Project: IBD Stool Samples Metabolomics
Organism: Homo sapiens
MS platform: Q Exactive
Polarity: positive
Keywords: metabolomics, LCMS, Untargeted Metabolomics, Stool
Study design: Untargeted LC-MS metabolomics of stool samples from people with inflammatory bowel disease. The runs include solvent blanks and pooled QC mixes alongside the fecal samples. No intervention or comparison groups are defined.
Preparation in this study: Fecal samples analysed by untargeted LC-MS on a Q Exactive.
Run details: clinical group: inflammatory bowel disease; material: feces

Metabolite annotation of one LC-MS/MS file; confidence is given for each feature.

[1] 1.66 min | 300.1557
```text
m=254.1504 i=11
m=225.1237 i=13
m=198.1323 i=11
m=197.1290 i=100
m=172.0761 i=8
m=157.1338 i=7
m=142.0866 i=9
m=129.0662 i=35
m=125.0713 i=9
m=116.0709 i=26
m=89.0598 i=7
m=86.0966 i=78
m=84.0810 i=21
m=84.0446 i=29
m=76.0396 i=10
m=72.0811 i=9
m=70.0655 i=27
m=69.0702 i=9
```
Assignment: Likely formula C13H21N3O5 ([M+H]+, ion C13H22N3O5+). Estimated probability 0.77.

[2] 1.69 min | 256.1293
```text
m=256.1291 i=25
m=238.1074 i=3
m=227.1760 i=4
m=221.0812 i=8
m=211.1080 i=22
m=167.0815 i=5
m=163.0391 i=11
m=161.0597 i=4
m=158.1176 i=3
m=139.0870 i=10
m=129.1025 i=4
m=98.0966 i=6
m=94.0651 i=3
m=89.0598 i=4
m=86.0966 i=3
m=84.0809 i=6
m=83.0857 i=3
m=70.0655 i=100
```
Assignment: Composition C11H18N3O4+; not identified further. Estimated probability 0.90.

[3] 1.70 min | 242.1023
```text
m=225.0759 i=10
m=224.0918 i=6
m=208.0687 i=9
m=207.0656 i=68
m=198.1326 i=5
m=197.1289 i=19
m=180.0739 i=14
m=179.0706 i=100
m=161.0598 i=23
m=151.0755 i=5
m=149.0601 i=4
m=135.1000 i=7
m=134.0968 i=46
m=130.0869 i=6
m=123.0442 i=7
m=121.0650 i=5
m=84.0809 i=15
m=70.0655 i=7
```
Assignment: Composition C11H16NO5+; not identified further. Estimated probability 1.00.

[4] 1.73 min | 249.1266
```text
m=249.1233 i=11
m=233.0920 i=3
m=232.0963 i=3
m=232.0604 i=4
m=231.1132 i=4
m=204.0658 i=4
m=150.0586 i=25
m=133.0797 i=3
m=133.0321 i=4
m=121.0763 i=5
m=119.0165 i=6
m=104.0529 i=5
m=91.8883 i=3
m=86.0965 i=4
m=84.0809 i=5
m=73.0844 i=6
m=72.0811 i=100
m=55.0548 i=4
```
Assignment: Likely formula C10H20N2O3S ([M+H]+, ion C10H21N2O3S+). Likely class: Carboxylic acids and derivatives. Estimated probability 0.92.
Possible structures for C10H20N2O3S [M+H]+ (probability): CSCCC(NC(=O)C(N)C(C)C)C(=O)O, p=0.30 | other, p=0.70

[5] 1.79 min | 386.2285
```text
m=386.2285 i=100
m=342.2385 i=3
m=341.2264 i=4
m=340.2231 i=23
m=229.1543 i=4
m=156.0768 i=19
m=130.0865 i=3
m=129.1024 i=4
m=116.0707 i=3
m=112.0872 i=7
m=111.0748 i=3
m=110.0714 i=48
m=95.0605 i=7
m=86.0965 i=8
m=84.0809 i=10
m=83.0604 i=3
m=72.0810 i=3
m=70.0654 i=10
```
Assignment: Tentative composition C18H32N3O6+. Likely class: Carboxylic acids and derivatives. Estimated probability 0.89.

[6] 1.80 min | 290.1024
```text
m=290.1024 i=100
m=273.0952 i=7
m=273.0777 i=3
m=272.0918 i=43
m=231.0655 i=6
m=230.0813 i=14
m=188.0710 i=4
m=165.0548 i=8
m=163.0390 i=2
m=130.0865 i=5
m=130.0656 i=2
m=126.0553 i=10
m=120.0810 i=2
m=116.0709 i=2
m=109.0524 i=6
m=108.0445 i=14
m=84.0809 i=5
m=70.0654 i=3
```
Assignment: Composition C15H16NO5+; not identified further. Estimated probability 0.97.

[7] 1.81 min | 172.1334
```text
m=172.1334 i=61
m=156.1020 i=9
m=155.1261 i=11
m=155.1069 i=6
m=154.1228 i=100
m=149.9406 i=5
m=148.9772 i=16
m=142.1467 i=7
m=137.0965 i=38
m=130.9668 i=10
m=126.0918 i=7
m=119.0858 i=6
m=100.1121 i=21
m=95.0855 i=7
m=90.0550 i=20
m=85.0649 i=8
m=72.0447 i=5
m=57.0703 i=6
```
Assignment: C9H17NO2, [M+H]+: gabapentin or an isomer (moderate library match). NCC1(CC(=O)O)CCCCC1. Class: Organic acids and derivatives > Carboxylic acids and derivatives.

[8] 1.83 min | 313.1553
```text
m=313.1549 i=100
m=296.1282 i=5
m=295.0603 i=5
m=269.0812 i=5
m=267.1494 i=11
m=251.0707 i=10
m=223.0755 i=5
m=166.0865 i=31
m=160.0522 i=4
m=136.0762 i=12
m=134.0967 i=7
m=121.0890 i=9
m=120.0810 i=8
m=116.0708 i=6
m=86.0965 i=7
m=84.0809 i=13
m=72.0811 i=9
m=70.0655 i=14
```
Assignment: Likely formula C18H20N2O3 ([M+H]+, ion C18H21N2O3+). Estimated probability 0.84.
Possible structures for C18H20N2O3 [M+H]+ (probability): Phe-Phe, NC(Cc1ccccc1)C(=O)NC(Cc1ccccc1)C(=O)O, p=0.16 | other, p=0.84

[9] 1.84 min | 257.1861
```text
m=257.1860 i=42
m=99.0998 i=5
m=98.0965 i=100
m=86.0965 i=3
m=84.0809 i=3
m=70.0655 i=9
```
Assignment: Likely formula C13H24N2O3 ([M+H]+, ion C13H25N2O3+). Likely class: Carboxylic acids and derivatives. Estimated probability 0.98.

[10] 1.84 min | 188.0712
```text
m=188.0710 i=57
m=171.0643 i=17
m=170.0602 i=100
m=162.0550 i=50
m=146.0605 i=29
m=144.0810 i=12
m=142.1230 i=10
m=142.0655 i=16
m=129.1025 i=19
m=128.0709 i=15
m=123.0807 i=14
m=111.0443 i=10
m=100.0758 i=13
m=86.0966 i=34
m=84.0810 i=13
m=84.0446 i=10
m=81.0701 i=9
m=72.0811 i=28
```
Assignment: Composition C11H10NO2+; not identified further. Estimated probability 1.00.

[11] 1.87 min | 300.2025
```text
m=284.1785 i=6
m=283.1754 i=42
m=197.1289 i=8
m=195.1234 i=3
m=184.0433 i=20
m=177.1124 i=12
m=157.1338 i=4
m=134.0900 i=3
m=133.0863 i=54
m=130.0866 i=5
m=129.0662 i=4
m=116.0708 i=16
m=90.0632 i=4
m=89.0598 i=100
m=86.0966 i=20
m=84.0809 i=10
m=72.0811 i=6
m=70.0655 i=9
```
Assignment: Composition C12H30NO7+; not identified further. Likely class: Organooxygen compounds. Estimated probability 1.00.

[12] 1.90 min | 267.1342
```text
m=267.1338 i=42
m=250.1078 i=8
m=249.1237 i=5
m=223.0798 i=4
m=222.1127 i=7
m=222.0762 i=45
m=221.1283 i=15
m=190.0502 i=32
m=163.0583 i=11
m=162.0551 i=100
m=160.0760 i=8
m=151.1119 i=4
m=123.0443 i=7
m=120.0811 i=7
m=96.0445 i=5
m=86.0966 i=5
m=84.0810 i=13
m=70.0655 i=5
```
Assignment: Likely formula C13H15NO4 ([M+NH4]+, ion C13H19N2O4+). Estimated probability 0.82.

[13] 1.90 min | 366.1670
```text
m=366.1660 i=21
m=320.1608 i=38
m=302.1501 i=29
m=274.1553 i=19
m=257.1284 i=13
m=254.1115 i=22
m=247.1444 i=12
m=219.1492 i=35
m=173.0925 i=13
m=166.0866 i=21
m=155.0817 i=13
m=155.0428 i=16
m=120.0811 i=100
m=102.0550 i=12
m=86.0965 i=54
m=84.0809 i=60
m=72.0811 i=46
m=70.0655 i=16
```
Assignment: Likely formula C17H23N3O6 ([M+H]+, ion C17H24N3O6+). Estimated probability 0.94.

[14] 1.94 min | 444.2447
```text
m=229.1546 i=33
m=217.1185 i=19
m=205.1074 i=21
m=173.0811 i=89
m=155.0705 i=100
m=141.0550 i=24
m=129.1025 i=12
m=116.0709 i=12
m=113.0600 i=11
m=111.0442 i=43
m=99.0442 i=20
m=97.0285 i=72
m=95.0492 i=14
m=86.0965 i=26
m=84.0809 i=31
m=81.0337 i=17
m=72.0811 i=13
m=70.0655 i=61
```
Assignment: Composition C18H38NO11+; not identified further. Likely class: Organooxygen compounds. Estimated probability 0.95.

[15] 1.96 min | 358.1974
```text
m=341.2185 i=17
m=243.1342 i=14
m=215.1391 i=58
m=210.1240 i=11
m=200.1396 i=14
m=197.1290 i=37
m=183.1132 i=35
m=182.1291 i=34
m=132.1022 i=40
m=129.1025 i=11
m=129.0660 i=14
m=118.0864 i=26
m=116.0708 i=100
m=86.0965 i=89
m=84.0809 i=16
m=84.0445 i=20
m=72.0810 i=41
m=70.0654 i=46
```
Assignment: Likely formula C16H27N3O6 ([M+H]+, ion C16H28N3O6+). Likely class: Carboxylic acids and derivatives. Estimated probability 0.94.
Possible structures for C16H27N3O6 [M+H]+ (probability): Glu-Ile-Pro, CCC(C)C(NC(=O)C(N)CCC(=O)O)C(=O)N1CCCC1C(=O)O, p=0.23 | Glu-Leu-Pro, CC(C)CC(NC(=O)C(N)CCC(=O)O)C(=O)N1CCCC1C(=O)O, p=0.11 | other, p=0.66

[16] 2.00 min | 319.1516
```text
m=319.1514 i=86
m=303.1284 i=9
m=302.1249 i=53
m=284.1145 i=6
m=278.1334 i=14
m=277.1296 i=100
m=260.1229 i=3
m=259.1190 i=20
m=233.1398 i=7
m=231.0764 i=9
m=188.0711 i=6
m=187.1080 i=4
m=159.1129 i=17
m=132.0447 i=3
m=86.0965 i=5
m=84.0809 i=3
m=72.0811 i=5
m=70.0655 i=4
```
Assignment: Tentative composition C14H19N6O3+. Estimated probability 0.77.

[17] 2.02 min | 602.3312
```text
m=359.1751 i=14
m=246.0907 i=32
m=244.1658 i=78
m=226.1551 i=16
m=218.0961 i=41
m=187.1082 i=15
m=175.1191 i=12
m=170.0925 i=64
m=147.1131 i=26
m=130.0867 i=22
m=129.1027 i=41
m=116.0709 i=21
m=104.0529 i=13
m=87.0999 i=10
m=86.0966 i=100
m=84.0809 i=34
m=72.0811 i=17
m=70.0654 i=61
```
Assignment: Likely formula C26H47N7O7S ([M+H]+, ion C26H48N7O7S+). Likely class: Polypeptides. Estimated probability 0.96.

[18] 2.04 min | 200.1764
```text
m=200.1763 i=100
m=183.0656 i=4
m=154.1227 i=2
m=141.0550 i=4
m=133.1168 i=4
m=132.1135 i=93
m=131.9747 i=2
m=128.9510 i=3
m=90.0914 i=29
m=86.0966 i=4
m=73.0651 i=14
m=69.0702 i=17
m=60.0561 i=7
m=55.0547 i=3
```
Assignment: Likely formula C10H21N3O ([M+H]+, ion C10H22N3O+). Likely class: Organonitrogen compounds. Estimated probability 0.96.
Possible structures for C10H21N3O [M+H]+ (probability): CC(C)=CCNC(=N)NCCCCO (in silico), p=0.13 | CC(C)=CCN(CCCCO)C(=N)N (in silico), p=0.03 | other, p=0.84

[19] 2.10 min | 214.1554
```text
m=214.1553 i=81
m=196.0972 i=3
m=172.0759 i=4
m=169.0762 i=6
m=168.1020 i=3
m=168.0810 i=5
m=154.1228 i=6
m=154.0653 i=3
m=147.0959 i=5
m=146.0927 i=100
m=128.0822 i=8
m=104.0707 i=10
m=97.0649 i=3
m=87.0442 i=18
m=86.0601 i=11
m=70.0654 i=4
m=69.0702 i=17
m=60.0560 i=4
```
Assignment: Likely formula C10H19N3O2 ([M+H]+, ion C10H20N3O2+). Estimated probability 0.96.
Possible structures for C10H19N3O2 [M+H]+ (probability): CC(C)=CCNC(N)=NCCCC(=O)O, p=0.21 | N-(3-carboxypropyl)-N-(3-methyl-2-butenyl) guanidine, CC(C)=CCN(CCCC(=O)O)C(=N)N, p=0.10 | CC(C)=CCOC(=O)CCCN=C(N)N (in silico), p=0.06 | other, p=0.63

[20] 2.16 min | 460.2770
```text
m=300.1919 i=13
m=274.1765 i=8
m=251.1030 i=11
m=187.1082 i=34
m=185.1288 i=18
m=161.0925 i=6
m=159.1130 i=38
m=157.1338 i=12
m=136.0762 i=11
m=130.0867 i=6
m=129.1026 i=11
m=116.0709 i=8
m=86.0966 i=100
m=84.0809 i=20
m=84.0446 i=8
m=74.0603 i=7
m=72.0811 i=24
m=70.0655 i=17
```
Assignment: Likely formula C20H37N5O7 ([M+H]+, ion C20H38N5O7+). Estimated probability 0.91.
Possible structures for C20H37N5O7 [M+H]+ (probability): CCC(C)C(NC(=O)C(NC(=O)C(N)CO)C(C)C)C(=O)NC(C)C(=O)NC(C)C(=O)O (in silico), p=0.11 | other, p=0.89

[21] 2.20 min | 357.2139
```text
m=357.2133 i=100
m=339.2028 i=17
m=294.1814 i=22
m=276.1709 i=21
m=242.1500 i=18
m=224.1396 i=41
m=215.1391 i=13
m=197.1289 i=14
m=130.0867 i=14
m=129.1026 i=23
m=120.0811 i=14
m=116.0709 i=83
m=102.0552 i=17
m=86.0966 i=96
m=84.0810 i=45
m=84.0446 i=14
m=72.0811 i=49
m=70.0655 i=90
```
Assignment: Likely formula C16H28N4O5 ([M+H]+, ion C16H29N4O5+). Likely class: Carboxylic acids and derivatives. Estimated probability 0.93.
Possible structures for C16H28N4O5 [M+H]+ (probability): Gln-Ile-Pro, CCC(C)C(NC(=O)C(N)CCC(N)=O)C(=O)N1CCCC1C(=O)O, p=0.07 | Gln-Leu-Pro, CC(C)CC(NC(=O)C(N)CCC(N)=O)C(=O)N1CCCC1C(=O)O, p=0.07 | other, p=0.86

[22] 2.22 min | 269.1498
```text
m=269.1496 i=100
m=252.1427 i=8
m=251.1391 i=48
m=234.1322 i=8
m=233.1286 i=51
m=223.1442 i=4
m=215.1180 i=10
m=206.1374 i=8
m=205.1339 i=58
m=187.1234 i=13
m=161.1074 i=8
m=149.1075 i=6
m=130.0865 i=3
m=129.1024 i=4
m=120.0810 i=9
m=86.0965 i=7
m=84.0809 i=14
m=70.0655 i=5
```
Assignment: Likely formula C13H20N2O4 ([M+H]+, ion C13H21N2O4+). Estimated probability 0.75.

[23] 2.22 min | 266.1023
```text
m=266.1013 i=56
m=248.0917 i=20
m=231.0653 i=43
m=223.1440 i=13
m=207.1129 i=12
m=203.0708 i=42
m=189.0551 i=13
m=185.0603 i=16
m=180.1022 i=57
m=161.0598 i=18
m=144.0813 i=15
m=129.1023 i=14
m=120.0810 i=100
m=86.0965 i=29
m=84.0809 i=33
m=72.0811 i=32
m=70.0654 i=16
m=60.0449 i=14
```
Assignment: Likely formula C13H15NO5 ([M+H]+, ion C13H16NO5+). Estimated probability 0.82.

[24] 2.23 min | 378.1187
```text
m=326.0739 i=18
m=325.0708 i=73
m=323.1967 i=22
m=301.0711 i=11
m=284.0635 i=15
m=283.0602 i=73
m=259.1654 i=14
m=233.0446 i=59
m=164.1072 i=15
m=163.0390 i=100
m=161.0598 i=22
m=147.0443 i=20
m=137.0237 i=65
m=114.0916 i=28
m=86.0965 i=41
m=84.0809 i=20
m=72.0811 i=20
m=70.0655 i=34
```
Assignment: Composition C18H20NO8+; not identified further. Estimated probability 0.99.

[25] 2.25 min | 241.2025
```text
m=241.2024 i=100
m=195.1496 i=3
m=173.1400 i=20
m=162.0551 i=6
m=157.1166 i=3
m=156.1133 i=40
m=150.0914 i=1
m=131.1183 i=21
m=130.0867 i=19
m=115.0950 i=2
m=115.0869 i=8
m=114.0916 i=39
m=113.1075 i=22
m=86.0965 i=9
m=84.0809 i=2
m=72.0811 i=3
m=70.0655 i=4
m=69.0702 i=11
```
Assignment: Likely formula C12H24N4O ([M+H]+, ion C12H25N4O+). Likely class: Carboxylic acids and derivatives. Estimated probability 0.95.
Possible structures for C12H24N4O [M+H]+ (probability): CC(=O)NCCCCNC(N)=NCC=C(C)C, p=0.29 | CC(=O)NCCCCN(CC=C(C)C)C(=N)N, p=0.24 | other, p=0.47

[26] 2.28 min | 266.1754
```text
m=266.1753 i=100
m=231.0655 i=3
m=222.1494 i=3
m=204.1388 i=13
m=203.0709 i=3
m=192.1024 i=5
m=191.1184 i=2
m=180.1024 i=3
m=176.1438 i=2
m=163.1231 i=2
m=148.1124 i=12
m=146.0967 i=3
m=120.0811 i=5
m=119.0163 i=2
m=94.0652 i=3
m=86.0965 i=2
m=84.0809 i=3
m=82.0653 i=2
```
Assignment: Composition C15H24NO3+; not identified further. Estimated probability 0.99.

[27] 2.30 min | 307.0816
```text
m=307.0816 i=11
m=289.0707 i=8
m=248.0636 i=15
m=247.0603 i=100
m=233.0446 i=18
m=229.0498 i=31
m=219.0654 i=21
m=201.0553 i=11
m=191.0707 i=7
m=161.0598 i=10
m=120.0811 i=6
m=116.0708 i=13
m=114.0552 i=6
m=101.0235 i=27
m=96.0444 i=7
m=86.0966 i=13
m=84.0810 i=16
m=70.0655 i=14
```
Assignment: Precursor ion composition C15H15O7+; no structure assigned.

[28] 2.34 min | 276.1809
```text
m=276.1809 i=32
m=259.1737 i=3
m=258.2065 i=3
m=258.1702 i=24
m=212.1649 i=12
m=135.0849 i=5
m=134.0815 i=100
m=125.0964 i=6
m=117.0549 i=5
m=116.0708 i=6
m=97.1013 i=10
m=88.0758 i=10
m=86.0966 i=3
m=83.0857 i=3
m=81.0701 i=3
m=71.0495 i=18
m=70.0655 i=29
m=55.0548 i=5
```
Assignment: Likely formula C13H25NO5 ([M+H]+, ion C13H26NO5+). Estimated probability 0.99.

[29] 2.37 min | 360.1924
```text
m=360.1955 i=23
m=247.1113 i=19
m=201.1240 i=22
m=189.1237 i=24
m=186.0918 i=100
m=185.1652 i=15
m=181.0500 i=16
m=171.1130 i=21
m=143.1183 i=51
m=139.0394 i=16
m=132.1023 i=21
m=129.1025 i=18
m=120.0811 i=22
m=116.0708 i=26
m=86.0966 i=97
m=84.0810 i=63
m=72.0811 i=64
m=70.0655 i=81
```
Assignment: Composition C19H26N3O4+; not identified further. Estimated probability 0.92.
